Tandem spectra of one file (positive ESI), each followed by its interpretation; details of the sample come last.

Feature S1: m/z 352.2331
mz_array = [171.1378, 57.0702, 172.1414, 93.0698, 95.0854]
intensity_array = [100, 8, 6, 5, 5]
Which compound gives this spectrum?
Likely formula C16H30O7 ([M+NH4]+, ion C16H34NO7+). (p = 0.93). RT = 5.3 min.
Chance of each structure for C16H30O7 [M+NH4]+: 2-[2-[2-(2-octanoyloxyethoxy)ethoxy]ethoxy]acetic acid, CCCCCCCC(=O)OCCOCCOCCOCC(=O)O (0.49); something else (0.51)
Peak formulas, by exact mass: 171.1378 C10H19O2+ (C6H15NO5 lost); 95.0854 C7H11+; 93.0698 C7H9+; 57.0702 C4H9+

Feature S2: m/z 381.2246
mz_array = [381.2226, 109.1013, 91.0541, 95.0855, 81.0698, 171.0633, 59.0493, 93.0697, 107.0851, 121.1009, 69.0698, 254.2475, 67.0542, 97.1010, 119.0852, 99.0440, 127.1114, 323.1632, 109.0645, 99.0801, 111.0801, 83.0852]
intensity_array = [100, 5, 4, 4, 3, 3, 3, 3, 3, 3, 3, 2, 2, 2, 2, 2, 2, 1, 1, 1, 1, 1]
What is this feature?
Composition C19H34NaO6+; not identified further. This ion alone may not settle the call. (p = 0.93). RT = 5.8 min.
Peak formulas, by exact mass: 381.2226 C19H34NaO6+ precursor; 171.0633 C6H12NaO4+; 127.1114 C8H15O+; 121.1009 C9H13+; 119.0852 C9H11+; 111.0801 C7H11O+; 109.1013 C8H13+; 109.0645 C7H9O+; 107.0851 C8H11+; 99.0801 C6H11O+; 99.0440 C5H7O2+; 97.1010 C7H13+; 95.0855 C7H11+; 93.0697 C7H9+; 91.0541 C7H7+; 83.0852 C6H11+; 81.0698 C6H9+; 69.0698 C5H9+; 67.0542 C5H7+; 59.0493 C3H7O+

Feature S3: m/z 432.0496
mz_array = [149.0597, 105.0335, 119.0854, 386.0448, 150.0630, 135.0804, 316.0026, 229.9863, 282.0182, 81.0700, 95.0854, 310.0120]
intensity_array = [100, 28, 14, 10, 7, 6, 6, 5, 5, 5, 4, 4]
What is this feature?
Formula only (level 4): ion C18H14N3O8S+; adduct uncertain. RT = 6.0 min.
Peak formulas, by exact mass: 386.0448 C17H12N3O6S+ (CH2O2 lost); 310.0120 C11H8N3O6S+ (C7H6O2 lost); 282.0182 C10H8N3O5S+ (C8H6O3 lost); 229.9863 C6H4N3O5S+; 149.0597 C9H9O2+; 105.0335 C7H5O+

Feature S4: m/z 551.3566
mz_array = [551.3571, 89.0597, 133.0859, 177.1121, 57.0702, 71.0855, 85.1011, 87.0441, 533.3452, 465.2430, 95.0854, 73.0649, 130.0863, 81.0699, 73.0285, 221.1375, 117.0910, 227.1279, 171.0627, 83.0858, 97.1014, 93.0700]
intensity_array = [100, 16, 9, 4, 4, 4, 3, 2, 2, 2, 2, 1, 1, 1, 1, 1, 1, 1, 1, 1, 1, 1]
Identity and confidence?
Composition C29H52NaO8+; not identified further. (p = 0.98). RT = 7.1 min.
Peak formulas, by exact mass: 551.3571 C29H52NaO8+ precursor; 533.3452 C29H50NaO7+ (H2O lost); 227.1279 C12H19O4+; 171.0627 C6H12NaO4+; 117.0910 C6H13O2+; 97.1014 C7H13+; 95.0854 C7H11+; 93.0700 C7H9+; 87.0441 C4H7O2+; 85.1011 C6H13+; 83.0858 C6H11+; 81.0699 C6H9+; 73.0649 C4H9O+; 73.0285 C3H5O2+; 71.0855 C5H11+; 57.0702 C4H9+

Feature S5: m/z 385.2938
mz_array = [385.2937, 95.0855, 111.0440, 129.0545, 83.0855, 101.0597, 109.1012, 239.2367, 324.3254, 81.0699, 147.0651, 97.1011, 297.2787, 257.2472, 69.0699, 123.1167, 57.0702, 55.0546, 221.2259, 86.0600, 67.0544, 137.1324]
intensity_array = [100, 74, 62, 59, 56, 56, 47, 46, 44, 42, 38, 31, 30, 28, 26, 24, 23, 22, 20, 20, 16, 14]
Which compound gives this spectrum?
Best ion formula, uncertain: C22H41O5+. (p = 0.68). RT = 7.3 min.
Chance of each structure for C22H42O6 [M+H-H2O]+: Span 40, CCCCCCCCCCCCCCCC(=O)OCC(O)C1OCC(O)C1O (0.10); something else (0.90)
Peak formulas, by exact mass: 385.2937 C22H41O5+ precursor; 297.2787 C19H37O2+ (C3H4O3 lost); 257.2472 C16H33O2+ (C6H8O3 lost); 239.2367 C16H31O+ (C6H10O4 lost); 221.2259 C16H29+ (C6H12O5 lost); 147.0651 C6H11O4+; 137.1324 C10H17+; 129.0545 C6H9O3+; 123.1167 C9H15+; 111.0440 C6H7O2+; 109.1012 C8H13+; 101.0597 C5H9O2+; 97.1011 C7H13+; 95.0855 C7H11+; 83.0855 C6H11+; 81.0699 C6H9+; 69.0699 C5H9+; 67.0544 C5H7+; 57.0702 C4H9+; 55.0546 C4H7+

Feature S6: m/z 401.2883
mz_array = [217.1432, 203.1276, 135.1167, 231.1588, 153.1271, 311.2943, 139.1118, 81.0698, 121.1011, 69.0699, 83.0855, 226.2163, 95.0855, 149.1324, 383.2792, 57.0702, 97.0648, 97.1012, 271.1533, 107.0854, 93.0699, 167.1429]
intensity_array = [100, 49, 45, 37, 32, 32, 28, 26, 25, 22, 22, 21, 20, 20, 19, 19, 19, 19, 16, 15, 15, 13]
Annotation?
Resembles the [M+H-H2O]+ spectrum of 16-hydroxypalmitic acid (O=C(O)CCCCCCCCCCCCCCCO, m/z 255.2319); the precursor differs by +C6H10O4. Ion formula C22H41O6+. The scaffold is a hypothesis. RT = 6.7 min.
Peak formulas, by exact mass: 383.2792 C22H39O5+ (H2O lost); 271.1533 C14H23O5+ (C8H18O lost); 231.1588 C12H23O4+ (C10H18O2 lost); 217.1432 C11H21O4+ (C11H20O2 lost); 203.1276 C10H19O4+ (C12H22O2 lost); 167.1429 C11H19O+; 153.1271 C10H17O+; 149.1324 C11H17+; 139.1118 C9H15O+; 135.1167 C10H15+; 121.1011 C9H13+; 107.0854 C8H11+; 97.1012 C7H13+; 97.0648 C6H9O+; 95.0855 C7H11+; 93.0699 C7H9+; 83.0855 C6H11+; 81.0698 C6H9+; 69.0699 C5H9+; 57.0702 C4H9+

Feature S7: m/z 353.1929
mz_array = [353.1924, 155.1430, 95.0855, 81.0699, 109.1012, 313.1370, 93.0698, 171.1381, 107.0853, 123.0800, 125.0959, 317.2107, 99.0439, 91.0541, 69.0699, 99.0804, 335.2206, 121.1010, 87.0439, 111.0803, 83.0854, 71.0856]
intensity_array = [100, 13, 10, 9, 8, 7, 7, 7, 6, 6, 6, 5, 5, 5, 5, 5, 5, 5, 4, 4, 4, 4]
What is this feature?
Composition C17H30NaO6+; not identified further. This ion alone may not settle the call. (p = 0.91). RT = 5.4 min.
Peak formulas, by exact mass: 353.1924 C17H30NaO6+ precursor; 171.1381 C10H19O2+ (C7H11NaO4 lost); 155.1430 C10H19O+ (C7H11NaO5 lost); 125.0959 C8H13O+; 123.0800 C8H11O+; 121.1010 C9H13+; 111.0803 C7H11O+; 109.1012 C8H13+; 107.0853 C8H11+; 99.0804 C6H11O+; 99.0439 C5H7O2+; 95.0855 C7H11+; 93.0698 C7H9+; 91.0541 C7H7+; 87.0439 C4H7O2+; 83.0854 C6H11+; 81.0699 C6H9+; 71.0856 C5H11+; 69.0699 C5H9+

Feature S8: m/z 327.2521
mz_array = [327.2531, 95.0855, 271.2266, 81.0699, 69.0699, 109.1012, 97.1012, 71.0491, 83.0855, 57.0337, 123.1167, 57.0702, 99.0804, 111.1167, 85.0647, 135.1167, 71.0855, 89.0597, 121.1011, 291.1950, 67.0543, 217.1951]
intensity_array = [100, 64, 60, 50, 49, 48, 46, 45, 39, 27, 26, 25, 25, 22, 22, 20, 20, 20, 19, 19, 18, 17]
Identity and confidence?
Composition C19H35O4+; not identified further. (p = 1.00). RT = 6.1 min.
Peak formulas, by exact mass: 327.2531 C19H35O4+ precursor; 271.2266 C16H31O3+ (C3H4O lost); 217.1951 C16H25+ (C3H10O4 lost); 135.1167 C10H15+ (C9H20O4 lost); 123.1167 C9H15+; 121.1011 C9H13+; 111.1167 C8H15+; 109.1012 C8H13+; 99.0804 C6H11O+; 97.1012 C7H13+; 95.0855 C7H11+; 85.0647 C5H9O+; 83.0855 C6H11+; 81.0699 C6H9+; 71.0855 C5H11+; 71.0491 C4H7O+; 69.0699 C5H9+; 67.0543 C5H7+; 57.0702 C4H9+; 57.0337 C3H5O+

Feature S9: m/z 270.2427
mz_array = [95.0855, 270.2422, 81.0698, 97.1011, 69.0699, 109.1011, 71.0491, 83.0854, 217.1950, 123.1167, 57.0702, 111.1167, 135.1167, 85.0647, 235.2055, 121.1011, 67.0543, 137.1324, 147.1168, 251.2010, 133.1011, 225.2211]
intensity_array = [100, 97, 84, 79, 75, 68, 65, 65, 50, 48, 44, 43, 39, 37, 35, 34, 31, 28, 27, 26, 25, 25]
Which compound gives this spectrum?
Composition C16H32NO2+; not identified further. (p = 0.99). RT = 5.9 min.
Peak formulas, by exact mass: 270.2422 C16H32NO2+ precursor; 235.2055 C16H27O+ (H2O + NH3 lost); 225.2211 C15H29O+ (CH3NO lost); 217.1950 C16H25+ (2 H2O + NH3 lost); 147.1168 C11H15+ (C5H17NO2 lost); 137.1324 C10H17+ (C6H15NO2 lost); 135.1167 C10H15+ (C6H17NO2 lost); 133.1011 C10H13+ (C6H19NO2 lost); 123.1167 C9H15+ (C7H17NO2 lost); 121.1011 C9H13+ (C7H19NO2 lost); 111.1167 C8H15+ (C8H17NO2 lost); 109.1011 C8H13+ (C8H19NO2 lost); 97.1011 C7H13+ (C9H19NO2 lost); 95.0855 C7H11+ (C9H21NO2 lost); 85.0647 C5H9O+ (C11H23NO lost); 83.0854 C6H11+ (C10H21NO2 lost); 81.0698 C6H9+ (C10H23NO2 lost); 71.0491 C4H7O+ (C12H25NO lost); 69.0699 C5H9+; 67.0543 C5H7+; 57.0702 C4H9+

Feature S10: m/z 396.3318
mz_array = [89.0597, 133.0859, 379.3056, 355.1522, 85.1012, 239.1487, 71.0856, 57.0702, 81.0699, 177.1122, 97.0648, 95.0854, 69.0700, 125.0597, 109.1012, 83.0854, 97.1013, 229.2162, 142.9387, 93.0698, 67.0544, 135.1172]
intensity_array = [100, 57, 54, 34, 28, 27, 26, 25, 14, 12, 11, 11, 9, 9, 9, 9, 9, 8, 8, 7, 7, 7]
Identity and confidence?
Likely formula C20H42O6 ([M+NH4]+, ion C20H46NO6+). Class: Organooxygen compounds. (p = 0.94). RT = 6.5 min.
Chance of each structure for C20H42O6 [M+NH4]+: 2-[2-[2-[2-(2-decoxyethoxy)ethoxy]ethoxy]ethoxy]ethanol, CCCCCCCCCCOCCOCCOCCOCCOCCO (0.52); CCCCC(C)CCCCOCCOCCOCCOCCOCCO (0.06); CCCCCCC(C)CCOCCOCCOCCOCCOCCO (0.05); CC(C)CCCCCCCOCCOCCOCCOCCOCCO (0.04); CCCCCC(C)CCCOCCOCCOCCOCCOCCO (0.04); something else (0.29)
Peak formulas, by exact mass: 379.3056 C20H43O6+ (NH3 lost); 239.1487 C10H23O6+ (C10H23N lost); 177.1122 C8H17O4+; 135.1172 C10H15+; 133.0859 C6H13O3+; 125.0597 C7H9O2+; 109.1012 C8H13+; 97.1013 C7H13+; 97.0648 C6H9O+; 95.0854 C7H11+; 93.0698 C7H9+; 89.0597 C4H9O2+; 85.1012 C6H13+; 83.0854 C6H11+; 81.0699 C6H9+; 71.0856 C5H11+; 69.0700 C5H9+; 67.0544 C5H7+; 57.0702 C4H9+

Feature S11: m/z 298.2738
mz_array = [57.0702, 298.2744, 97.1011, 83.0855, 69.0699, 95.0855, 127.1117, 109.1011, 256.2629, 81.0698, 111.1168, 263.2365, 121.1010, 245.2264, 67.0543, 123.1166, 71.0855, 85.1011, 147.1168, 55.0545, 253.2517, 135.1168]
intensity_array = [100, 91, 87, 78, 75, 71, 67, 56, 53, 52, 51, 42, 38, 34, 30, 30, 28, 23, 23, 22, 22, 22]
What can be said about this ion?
Composition C18H36NO2+; not identified further. (p = 1.00). RT = 6.7 min.
Peak formulas, by exact mass: 298.2744 C18H36NO2+ precursor; 263.2365 C18H31O+ (H2O + NH3 lost); 256.2629 C16H34NO+ (C2H2O lost); 253.2517 C17H33O+ (CH3NO lost); 245.2264 C18H29+ (2 H2O + NH3 lost); 147.1168 C11H15+ (C7H21NO2 lost); 135.1168 C10H15+ (C8H21NO2 lost); 127.1117 C8H15O+ (C10H21NO lost); 123.1166 C9H15+ (C9H21NO2 lost); 121.1010 C9H13+ (C9H23NO2 lost); 111.1168 C8H15+ (C10H21NO2 lost); 109.1011 C8H13+ (C10H23NO2 lost); 97.1011 C7H13+; 95.0855 C7H11+; 85.1011 C6H13+; 83.0855 C6H11+; 81.0698 C6H9+; 71.0855 C5H11+; 69.0699 C5H9+; 67.0543 C5H7+; 57.0702 C4H9+; 55.0545 C4H7+

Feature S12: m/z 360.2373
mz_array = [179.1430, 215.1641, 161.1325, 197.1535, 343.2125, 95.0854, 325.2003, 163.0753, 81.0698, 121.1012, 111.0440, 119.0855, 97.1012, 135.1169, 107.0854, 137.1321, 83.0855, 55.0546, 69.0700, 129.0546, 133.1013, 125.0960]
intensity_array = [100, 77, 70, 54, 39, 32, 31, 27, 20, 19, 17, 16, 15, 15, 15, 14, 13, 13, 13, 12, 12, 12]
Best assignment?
Likely formula C18H30O6 ([M+NH4]+, ion C18H34NO6+). (p = 0.83). RT = 5.4 min.
Peak formulas, by exact mass: 343.2125 C18H31O6+ (NH3 lost); 325.2003 C18H29O5+ (H2O + NH3 lost); 215.1641 C12H23O3+ (C6H11NO3 lost); 197.1535 C12H21O2+ (C6H13NO4 lost); 179.1430 C12H19O+ (C6H15NO5 lost); 163.0753 C10H11O2+ (C8H23NO4 lost); 161.1325 C12H17+ (C6H17NO6 lost); 137.1321 C10H17+; 135.1169 C10H15+; 133.1013 C10H13+; 129.0546 C6H9O3+; 125.0960 C8H13O+; 121.1012 C9H13+; 119.0855 C9H11+; 111.0440 C6H7O2+; 107.0854 C8H11+; 97.1012 C7H13+; 95.0854 C7H11+; 83.0855 C6H11+; 81.0698 C6H9+; 69.0700 C5H9+; 55.0546 C4H7+

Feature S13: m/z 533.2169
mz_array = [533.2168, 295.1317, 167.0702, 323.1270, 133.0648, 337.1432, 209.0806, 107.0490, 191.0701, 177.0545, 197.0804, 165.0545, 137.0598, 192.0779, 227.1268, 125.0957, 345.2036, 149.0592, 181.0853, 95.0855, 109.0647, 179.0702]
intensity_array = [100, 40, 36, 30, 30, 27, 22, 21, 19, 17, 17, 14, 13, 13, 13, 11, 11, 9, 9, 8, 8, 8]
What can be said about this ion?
Formula only (level 4): ion C31H33O8+; adduct uncertain. RT = 5.7 min.
Peak formulas, by exact mass: 533.2168 C31H33O8+ precursor; 337.1432 C21H21O4+ (C10H12O4 lost); 323.1270 C20H19O4+; 295.1317 C19H19O3+; 227.1268 C12H19O4+; 209.0806 C11H13O4+; 197.0804 C10H13O4+; 192.0779 C11H12O3+•; 191.0701 C11H11O3+; 181.0853 C10H13O3+; 179.0702 C10H11O3+; 177.0545 C10H9O3+; 167.0702 C9H11O3+; 165.0545 C9H9O3+; 149.0592 C9H9O2+; 137.0598 C8H9O2+; 133.0648 C9H9O+; 125.0957 C8H13O+; 109.0647 C7H9O+; 107.0490 C7H7O+; 95.0855 C7H11+

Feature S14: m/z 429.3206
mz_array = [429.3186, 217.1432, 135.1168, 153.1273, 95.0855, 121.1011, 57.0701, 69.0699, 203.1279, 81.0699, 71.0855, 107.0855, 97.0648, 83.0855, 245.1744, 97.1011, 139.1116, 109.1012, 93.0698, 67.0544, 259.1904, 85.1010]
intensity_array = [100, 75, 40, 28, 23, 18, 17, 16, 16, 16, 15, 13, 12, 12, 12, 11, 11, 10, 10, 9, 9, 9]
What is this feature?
Likely formula C24H44O6 ([M+H]+, ion C24H45O6+). Class: Fatty Acyls. (p = 0.97). RT = 7.2 min.
Chance of each structure for C24H44O6 [M+H]+: O=C(O)CCCCCCCCCCCCOC(=O)CCCCCCCCCC(=O)O (in silico) (0.10); something else (0.90)
Peak formulas, by exact mass: 429.3186 C24H45O6+ precursor; 259.1904 C14H27O4+ (C10H18O2 lost); 245.1744 C13H25O4+ (C11H20O2 lost); 217.1432 C11H21O4+; 203.1279 C10H19O4+; 153.1273 C10H17O+; 139.1116 C9H15O+; 135.1168 C10H15+; 121.1011 C9H13+; 109.1012 C8H13+; 107.0855 C8H11+; 97.1011 C7H13+; 97.0648 C6H9O+; 95.0855 C7H11+; 93.0698 C7H9+; 85.1010 C6H13+; 83.0855 C6H11+; 81.0699 C6H9+; 71.0855 C5H11+; 69.0699 C5H9+; 67.0544 C5H7+; 57.0701 C4H9+

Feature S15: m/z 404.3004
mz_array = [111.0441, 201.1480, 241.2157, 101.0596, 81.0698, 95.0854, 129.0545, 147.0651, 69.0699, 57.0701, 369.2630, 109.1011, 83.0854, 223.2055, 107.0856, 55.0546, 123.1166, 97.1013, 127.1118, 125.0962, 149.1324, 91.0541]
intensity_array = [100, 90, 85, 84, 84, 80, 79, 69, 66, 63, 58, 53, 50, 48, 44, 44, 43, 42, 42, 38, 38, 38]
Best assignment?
Likely formula C21H38O6 ([M+NH4]+, ion C21H42NO6+). Class: Fatty Acyls. (p = 0.98). RT = 6.6 min.
Peak formulas, by exact mass: 369.2630 C21H37O5+ (H2O + NH3 lost); 241.2157 C15H29O2+ (C6H13NO4 lost); 223.2055 C15H27O+ (C6H15NO5 lost); 201.1480 C11H21O3+; 149.1324 C11H17+; 147.0651 C6H11O4+; 129.0545 C6H9O3+; 127.1118 C8H15O+; 125.0962 C8H13O+; 123.1166 C9H15+; 111.0441 C6H7O2+; 109.1011 C8H13+; 107.0856 C8H11+; 101.0596 C5H9O2+; 97.1013 C7H13+; 95.0854 C7H11+; 91.0541 C7H7+; 83.0854 C6H11+; 81.0698 C6H9+; 69.0699 C5H9+; 57.0701 C4H9+; 55.0546 C4H7+

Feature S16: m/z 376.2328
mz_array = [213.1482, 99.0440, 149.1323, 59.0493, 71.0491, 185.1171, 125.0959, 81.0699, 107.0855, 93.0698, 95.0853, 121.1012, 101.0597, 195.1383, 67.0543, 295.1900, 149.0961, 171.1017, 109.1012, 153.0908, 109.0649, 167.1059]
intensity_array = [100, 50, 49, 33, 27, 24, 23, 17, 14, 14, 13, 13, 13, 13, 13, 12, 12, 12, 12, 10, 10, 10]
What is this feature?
Likely formula C18H30O7 ([M+NH4]+, ion C18H34NO7+). (p = 0.80). RT = 4.5 min.
Peak formulas, by exact mass: 295.1900 C17H27O4+ (CH7NO3 lost); 213.1482 C12H21O3+ (C6H13NO4 lost); 195.1383 C12H19O2+ (C6H15NO5 lost); 185.1171 C10H17O3+ (C8H17NO4 lost); 171.1017 C9H15O3+; 167.1059 C10H15O2+; 153.0908 C9H13O2+; 149.1323 C11H17+; 149.0961 C10H13O+; 125.0959 C8H13O+; 121.1012 C9H13+; 109.1012 C8H13+; 109.0649 C7H9O+; 107.0855 C8H11+; 101.0597 C5H9O2+; 99.0440 C5H7O2+; 95.0853 C7H11+; 93.0698 C7H9+; 81.0699 C6H9+; 71.0491 C4H7O+; 67.0543 C5H7+; 59.0493 C3H7O+

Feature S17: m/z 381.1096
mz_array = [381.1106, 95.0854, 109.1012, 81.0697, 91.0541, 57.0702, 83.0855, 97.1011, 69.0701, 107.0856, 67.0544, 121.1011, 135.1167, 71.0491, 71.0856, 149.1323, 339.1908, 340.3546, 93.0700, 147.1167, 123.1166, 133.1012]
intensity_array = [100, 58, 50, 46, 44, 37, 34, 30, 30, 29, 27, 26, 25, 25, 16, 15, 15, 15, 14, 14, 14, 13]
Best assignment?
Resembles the [M+K]+ spectrum of 5-hydroxy-2,2-dimethyl-10-(2-methylbut-3-en-2-yl)pyrano[3,2-g]chromen-8-one (C=CC(C)(C)c1c2c(c(O)c3ccc(=O)oc13)C=CC(C)(C)O2, m/z 351.0993); the precursor differs by +CH2O. Likely C20H22O5, observed as [M+K]+. Treat the relationship as a lead only. RT = 6.7 min.
Peak formulas, by exact mass: 381.1106 C20H22KO5+ precursor; 149.1323 C11H17+; 147.1167 C11H15+; 135.1167 C10H15+; 133.1012 C10H13+; 123.1166 C9H15+; 121.1011 C9H13+; 109.1012 C8H13+; 107.0856 C8H11+; 97.1011 C7H13+; 95.0854 C7H11+; 93.0700 C7H9+; 91.0541 C7H7+; 83.0855 C6H11+; 81.0697 C6H9+; 71.0856 C5H11+; 71.0491 C4H7O+; 69.0701 C5H9+; 67.0544 C5H7+; 57.0702 C4H9+

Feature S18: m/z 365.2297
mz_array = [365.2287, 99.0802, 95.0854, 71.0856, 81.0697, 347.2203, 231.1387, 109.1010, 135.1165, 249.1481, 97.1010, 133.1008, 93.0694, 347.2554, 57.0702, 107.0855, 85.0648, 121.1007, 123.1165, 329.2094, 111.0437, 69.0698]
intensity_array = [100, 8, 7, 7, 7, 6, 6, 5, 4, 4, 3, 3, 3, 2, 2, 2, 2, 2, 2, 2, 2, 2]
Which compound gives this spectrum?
Composition C19H34NaO5+; not identified further. This ion alone may not settle the call. (p = 0.96). RT = 6.3 min.
Peak formulas, by exact mass: 365.2287 C19H34NaO5+ precursor; 135.1165 C10H15+; 133.1008 C10H13+; 123.1165 C9H15+; 121.1007 C9H13+; 111.0437 C6H7O2+; 109.1010 C8H13+; 107.0855 C8H11+; 99.0802 C6H11O+; 97.1010 C7H13+; 95.0854 C7H11+; 93.0694 C7H9+; 85.0648 C5H9O+; 81.0697 C6H9+; 71.0856 C5H11+; 69.0698 C5H9+; 57.0702 C4H9+

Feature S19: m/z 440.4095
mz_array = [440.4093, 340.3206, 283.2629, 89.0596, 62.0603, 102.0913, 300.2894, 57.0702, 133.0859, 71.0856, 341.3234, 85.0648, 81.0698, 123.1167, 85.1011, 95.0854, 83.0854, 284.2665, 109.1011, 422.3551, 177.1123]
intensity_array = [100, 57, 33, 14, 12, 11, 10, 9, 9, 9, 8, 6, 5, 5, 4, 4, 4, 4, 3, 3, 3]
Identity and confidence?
Likely formula C27H53NO3 ([M+H]+, ion C27H54NO3+). (p = 0.93). RT = 7.2 min.
Chance of each structure for C27H53NO3 [M+H]+: CCCCCCCCCCCCCCCC(=O)OCCN1C(C)(C)CC(O)CC1(C)C (in silico) (0.20); something else (0.80)
Peak formulas, by exact mass: 440.4093 C27H54NO3+ precursor; 340.3206 C21H42NO2+ (C6H12O lost); 300.2894 C18H38NO2+ (C9H16O lost); 283.2629 C18H35O2+ (C9H19NO lost); 123.1167 C9H15+; 109.1011 C8H13+; 102.0913 C5H12NO+; 95.0854 C7H11+; 85.1011 C6H13+; 85.0648 C5H9O+; 83.0854 C6H11+; 81.0698 C6H9+; 71.0856 C5H11+; 62.0603 C2H8NO+; 57.0702 C4H9+

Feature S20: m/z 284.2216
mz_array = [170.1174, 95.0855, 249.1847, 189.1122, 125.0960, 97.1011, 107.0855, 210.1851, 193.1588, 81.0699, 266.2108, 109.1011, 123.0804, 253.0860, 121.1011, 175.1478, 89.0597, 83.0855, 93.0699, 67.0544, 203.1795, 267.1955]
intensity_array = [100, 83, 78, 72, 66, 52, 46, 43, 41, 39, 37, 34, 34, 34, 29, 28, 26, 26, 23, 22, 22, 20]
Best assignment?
Composition C16H30NO3+; not identified further. (p = 1.00). RT = 5.0 min.
Peak formulas, by exact mass: 267.1955 C16H27O3+ (NH3 lost); 266.2108 C16H28NO2+ (H2O lost); 249.1847 C16H25O2+ (H2O + NH3 lost); 210.1851 C13H24NO+ (C3H6O2 lost); 203.1795 C15H23+ (CH7NO3 lost); 193.1588 C13H21O+ (C3H9NO2 lost); 175.1478 C13H19+ (C3H11NO3 lost); 170.1174 C9H16NO2+ (C7H14O lost); 125.0960 C8H13O+ (C8H17NO2 lost); 123.0804 C8H11O+ (C8H19NO2 lost); 121.1011 C9H13+ (C7H17NO3 lost); 109.1011 C8H13+ (C8H17NO3 lost); 107.0855 C8H11+ (C8H19NO3 lost); 97.1011 C7H13+ (C9H17NO3 lost); 95.0855 C7H11+ (C9H19NO3 lost); 93.0699 C7H9+ (C9H21NO3 lost); 83.0855 C6H11+; 81.0699 C6H9+; 67.0544 C5H7+

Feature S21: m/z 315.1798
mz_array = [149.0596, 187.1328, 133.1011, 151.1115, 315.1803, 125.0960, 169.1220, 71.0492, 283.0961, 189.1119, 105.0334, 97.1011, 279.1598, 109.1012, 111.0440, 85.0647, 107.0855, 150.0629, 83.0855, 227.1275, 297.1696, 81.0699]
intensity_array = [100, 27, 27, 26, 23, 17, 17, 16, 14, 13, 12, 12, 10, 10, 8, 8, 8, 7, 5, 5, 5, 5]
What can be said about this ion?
Best ion formula, uncertain: C16H27O6+. (p = 0.77). RT = 4.7 min.
Peak formulas, by exact mass: 315.1803 C16H27O6+ precursor; 297.1696 C16H25O5+ (H2O lost); 279.1598 C16H23O4+ (2 H2O lost); 227.1275 C12H19O4+ (C4H8O2 lost); 189.1119 C9H17O4+ (C7H10O2 lost); 187.1328 C10H19O3+ (C6H8O3 lost); 169.1220 C10H17O2+ (C6H10O4 lost); 151.1115 C10H15O+ (C6H12O5 lost); 149.0596 C9H9O2+ (C7H18O4 lost); 133.1011 C10H13+ (C6H14O6 lost); 125.0960 C8H13O+ (C8H14O5 lost); 111.0440 C6H7O2+; 109.1012 C8H13+; 107.0855 C8H11+; 105.0334 C7H5O+; 97.1011 C7H13+; 85.0647 C5H9O+; 83.0855 C6H11+; 81.0699 C6H9+; 71.0492 C4H7O+

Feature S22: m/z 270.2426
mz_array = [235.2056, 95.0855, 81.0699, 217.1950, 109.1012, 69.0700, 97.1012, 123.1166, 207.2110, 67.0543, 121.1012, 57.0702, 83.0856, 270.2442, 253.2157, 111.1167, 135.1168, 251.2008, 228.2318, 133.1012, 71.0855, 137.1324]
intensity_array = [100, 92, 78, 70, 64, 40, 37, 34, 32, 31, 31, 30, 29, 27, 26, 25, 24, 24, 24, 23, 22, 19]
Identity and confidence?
Composition C16H32NO2+; not identified further. (p = 0.99). RT = 6.4 min.
Peak formulas, by exact mass: 270.2442 C16H32NO2+ precursor; 253.2157 C16H29O2+ (NH3 lost); 235.2056 C16H27O+ (H2O + NH3 lost); 228.2318 C14H30NO+ (C2H2O lost); 217.1950 C16H25+ (2 H2O + NH3 lost); 207.2110 C15H27+ (CH5NO2 lost); 137.1324 C10H17+ (C6H15NO2 lost); 135.1168 C10H15+ (C6H17NO2 lost); 133.1012 C10H13+ (C6H19NO2 lost); 123.1166 C9H15+ (C7H17NO2 lost); 121.1012 C9H13+ (C7H19NO2 lost); 111.1167 C8H15+ (C8H17NO2 lost); 109.1012 C8H13+ (C8H19NO2 lost); 97.1012 C7H13+ (C9H19NO2 lost); 95.0855 C7H11+ (C9H21NO2 lost); 83.0856 C6H11+ (C10H21NO2 lost); 81.0699 C6H9+ (C10H23NO2 lost); 71.0855 C5H11+ (C11H21NO2 lost); 69.0700 C5H9+; 67.0543 C5H7+; 57.0702 C4H9+

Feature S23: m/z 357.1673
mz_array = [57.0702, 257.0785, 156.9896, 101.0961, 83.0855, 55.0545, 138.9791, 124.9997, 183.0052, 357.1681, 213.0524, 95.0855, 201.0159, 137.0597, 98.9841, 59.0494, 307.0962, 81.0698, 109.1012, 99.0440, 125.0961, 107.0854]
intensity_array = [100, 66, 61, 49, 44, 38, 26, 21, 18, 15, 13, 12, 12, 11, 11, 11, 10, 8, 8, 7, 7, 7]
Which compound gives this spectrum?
Likely formula C14H29O8P ([M+H]+, ion C14H30O8P+). (p = 0.87). RT = 5.0 min.
Chance of each structure for C14H29O8P [M+H]+: CCCCOCCOP(=O)(OCCOCCCC)OCC(=O)O (in silico) (0.15); something else (0.85)
Peak formulas, by exact mass: 357.1681 C14H30O8P+ precursor; 257.0785 C8H18O7P+ (C6H12O lost); 213.0524 C6H14O6P+ (C8H16O2 lost); 201.0159 C4H10O7P+ (C10H20O lost); 183.0052 C4H8O6P+ (C10H22O2 lost); 156.9896 C2H6O6P+; 138.9791 C2H4O5P+; 137.0597 C8H9O2+; 125.0961 C8H13O+; 124.9997 C2H6O4P+; 109.1012 C8H13+; 107.0854 C8H11+; 101.0961 C6H13O+; 99.0440 C5H7O2+; 98.9841 H4O4P+; 95.0855 C7H11+; 83.0855 C6H11+; 81.0698 C6H9+; 59.0494 C3H7O+; 57.0702 C4H9+; 55.0545 C4H7+

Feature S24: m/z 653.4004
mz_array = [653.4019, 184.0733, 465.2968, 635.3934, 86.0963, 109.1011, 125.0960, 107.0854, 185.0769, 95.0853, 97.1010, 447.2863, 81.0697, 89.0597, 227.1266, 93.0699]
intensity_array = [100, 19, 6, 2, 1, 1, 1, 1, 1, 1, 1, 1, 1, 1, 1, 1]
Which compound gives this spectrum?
Formula only (level 4): ion C34H57N2O10+; adduct uncertain. RT = 7.0 min.
Peak formulas, by exact mass: 653.4019 C34H57N2O10+ precursor; 465.2968 C25H41N2O6+ (C9H16O4 lost); 447.2863 C25H39N2O5+; 184.0733 C9H12O4+•; 125.0960 C8H13O+; 109.1011 C8H13+; 107.0854 C8H11+; 97.1010 C7H13+; 95.0853 C7H11+; 93.0699 C7H9+; 86.0963 C5H12N+; 81.0697 C6H9+

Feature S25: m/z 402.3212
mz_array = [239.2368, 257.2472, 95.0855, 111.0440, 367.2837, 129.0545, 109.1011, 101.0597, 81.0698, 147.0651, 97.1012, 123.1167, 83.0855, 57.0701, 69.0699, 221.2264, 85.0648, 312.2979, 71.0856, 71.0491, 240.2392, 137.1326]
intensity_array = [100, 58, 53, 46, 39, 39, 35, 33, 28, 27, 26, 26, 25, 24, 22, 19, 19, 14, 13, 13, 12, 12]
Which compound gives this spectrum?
Likely formula C22H40O5 ([M+NH4]+, ion C22H44NO5+). (p = 0.99). RT = 7.3 min.
Peak formulas, by exact mass: 367.2837 C22H39O4+ (H2O + NH3 lost); 257.2472 C16H33O2+ (C6H11NO3 lost); 239.2368 C16H31O+ (C6H13NO4 lost); 221.2264 C16H29+ (C6H15NO5 lost); 147.0651 C6H11O4+; 137.1326 C10H17+; 129.0545 C6H9O3+; 123.1167 C9H15+; 111.0440 C6H7O2+; 109.1011 C8H13+; 101.0597 C5H9O2+; 97.1012 C7H13+; 95.0855 C7H11+; 85.0648 C5H9O+; 83.0855 C6H11+; 81.0698 C6H9+; 71.0856 C5H11+; 71.0491 C4H7O+; 69.0699 C5H9+; 57.0701 C4H9+

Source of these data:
Source given for the study: built environment
Acquired on: Q Exactive
Method: C18 positive ESI Q Exactive Plus
Material: plastic surface swab
Surface location: 1st floor directory by grand staircase
Setting: research building
Extract: 50% ethanol
Data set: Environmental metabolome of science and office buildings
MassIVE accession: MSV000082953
